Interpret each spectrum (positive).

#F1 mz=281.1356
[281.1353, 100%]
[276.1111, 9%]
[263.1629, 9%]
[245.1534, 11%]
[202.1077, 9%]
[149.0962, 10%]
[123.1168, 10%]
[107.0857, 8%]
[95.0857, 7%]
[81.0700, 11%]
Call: Composition C13H22NaO5+; not identified further. Another ion of the same compound would help confirm this. Confidence 0.91. Eluted at 228 s.
Fragment ions: 281.1353 C13H22NaO5+ precursor; 149.0962 C10H13O+; 123.1168 C9H15+; 107.0857 C8H11+; 95.0857 C7H11+; 81.0700 C6H9+

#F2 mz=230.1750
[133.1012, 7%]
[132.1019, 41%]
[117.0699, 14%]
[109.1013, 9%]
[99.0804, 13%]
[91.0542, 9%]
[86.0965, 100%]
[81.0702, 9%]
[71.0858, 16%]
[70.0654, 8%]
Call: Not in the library, but it fragments like Leu-C9:0 (CCCCCCCCC(=O)NC(CC(C)C)C(=O)O) offset by -42.0470 = -C3H6. So [M+H]+ of C12H23NO3. Treat the relationship as a lead only. Eluted at 230 s.
Fragment ions: 133.1012 C10H13+ (C2H11NO3 lost); 132.1019 C6H14NO2+ (C6H10O lost); 109.1013 C8H13+; 99.0804 C6H11O+; 91.0542 C7H7+; 86.0965 C5H12N+; 81.0702 C6H9+

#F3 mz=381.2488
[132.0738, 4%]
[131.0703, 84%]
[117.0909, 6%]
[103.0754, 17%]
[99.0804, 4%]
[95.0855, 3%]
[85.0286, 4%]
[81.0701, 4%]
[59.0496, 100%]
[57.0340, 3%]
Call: Likely formula C18H36O8 ([M+H]+, ion C18H37O8+). Confidence 0.96. Eluted at 232 s.
Candidates for C18H36O8 [M+H]+, with the chance of each: CC(O)COC(C)COC(C)COC(C)COC(C)COC(C)C(=O)O (in silico), p=0.18; CC(O)COC(C)COC(C)COC(C)C(=O)OC(C)COC(C)CO, p=0.05; CC(O)COC(C)COC(C)COC(C)COC(C)COCCC(=O)O, p=0.03; none of these, p=0.74
Fragment ions: 131.0703 C6H11O3+; 117.0909 C6H13O2+; 103.0754 C5H11O2+; 99.0804 C6H11O+; 59.0496 C3H7O+

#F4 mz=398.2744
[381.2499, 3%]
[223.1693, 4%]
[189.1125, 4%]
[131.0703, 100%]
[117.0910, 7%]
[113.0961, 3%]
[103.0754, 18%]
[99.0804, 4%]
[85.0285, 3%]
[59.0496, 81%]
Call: Likely formula C18H36O8 ([M+NH4]+, ion C18H40NO8+). Confidence 0.98. Eluted at 232 s.
Candidates for C18H36O8 [M+NH4]+, with the chance of each: CC(O)COC(C)COC(C)COC(C)COC(C)COC(C)C(=O)O (in silico), p=0.20; CC(O)COC(C)COC(C)COC(C)C(=O)OC(C)COC(C)CO, p=0.03; none of these, p=0.77
Fragment ions: 131.0703 C6H11O3+; 117.0910 C6H13O2+; 103.0754 C5H11O2+; 59.0496 C3H7O+

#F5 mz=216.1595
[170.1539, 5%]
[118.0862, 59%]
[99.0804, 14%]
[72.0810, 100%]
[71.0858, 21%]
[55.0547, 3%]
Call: Likely formula C11H21NO3 ([M+H]+, ion C11H22NO3+). Confidence 0.99. Eluted at 233 s.
Fragment ions: 170.1539 C10H20NO+ (CH2O2 lost); 118.0862 C5H12NO2+ (C6H10O lost); 99.0804 C6H11O+; 72.0810 C4H10N+; 71.0858 C5H11+

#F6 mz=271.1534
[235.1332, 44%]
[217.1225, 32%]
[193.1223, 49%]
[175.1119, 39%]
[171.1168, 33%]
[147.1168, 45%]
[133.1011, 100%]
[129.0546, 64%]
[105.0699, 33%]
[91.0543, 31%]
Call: Composition C14H23O5+; not identified further. Confidence 0.93. Eluted at 236 s.
Fragment ions: 235.1332 C14H19O3+ (2 H2O lost); 217.1225 C14H17O2+ (3 H2O lost); 193.1223 C12H17O2+ (C2H6O3 lost); 175.1119 C12H15O+ (C2H8O4 lost); 171.1168 C13H15+; 147.1168 C11H15+; 133.1011 C10H13+; 129.0546 C6H9O3+; 105.0699 C8H9+; 91.0543 C7H7+

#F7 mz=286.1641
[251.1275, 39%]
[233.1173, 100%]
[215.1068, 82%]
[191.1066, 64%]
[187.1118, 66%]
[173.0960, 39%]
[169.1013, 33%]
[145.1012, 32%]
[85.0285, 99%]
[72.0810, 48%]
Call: [M+H]+ of CAR 7:2;O, C14H23NO5 (rule-based lipid annotation). Eluted at 238 s.
Fragment ions: 251.1275 C14H19O4+ (H2O + NH3 lost); 233.1173 C14H17O3+ (2 H2O + NH3 lost); 215.1068 C14H15O2+ (H9NO3 lost); 191.1066 C12H15O2+ (C2H9NO3 lost); 187.1118 C13H15O+ (CH9NO4 lost); 173.0960 C12H13O+; 169.1013 C13H13+; 145.1012 C11H13+; 85.0285 C4H5O2+; 72.0810 C4H10N+

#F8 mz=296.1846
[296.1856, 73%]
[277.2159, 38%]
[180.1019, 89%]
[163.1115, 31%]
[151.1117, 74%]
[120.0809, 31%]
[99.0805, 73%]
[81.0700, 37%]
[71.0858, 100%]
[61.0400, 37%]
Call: Best ion formula, uncertain: C16H26NO4+. Another ion of the same compound would help confirm this. Confidence 0.56. Eluted at 241 s.
Fragment ions: 296.1856 C16H26NO4+ precursor; 180.1019 C10H14NO2+; 163.1115 C11H15O+; 151.1117 C10H15O+; 120.0809 C8H10N+; 99.0805 C6H11O+; 81.0700 C6H9+; 71.0858 C5H11+

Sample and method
Sample origin: Homo sapiens
Mass spectrometer: Q Exactive
Preparation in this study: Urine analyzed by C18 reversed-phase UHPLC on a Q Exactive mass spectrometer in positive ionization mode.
Run details: method: C18 RP-UHPLC positive mode, Q Exactive; clinical group: healthy; material: urine
Study: SEED Grants - - Urine
Keywords: GNPS, Urine, SEED Grants, Metabolomics
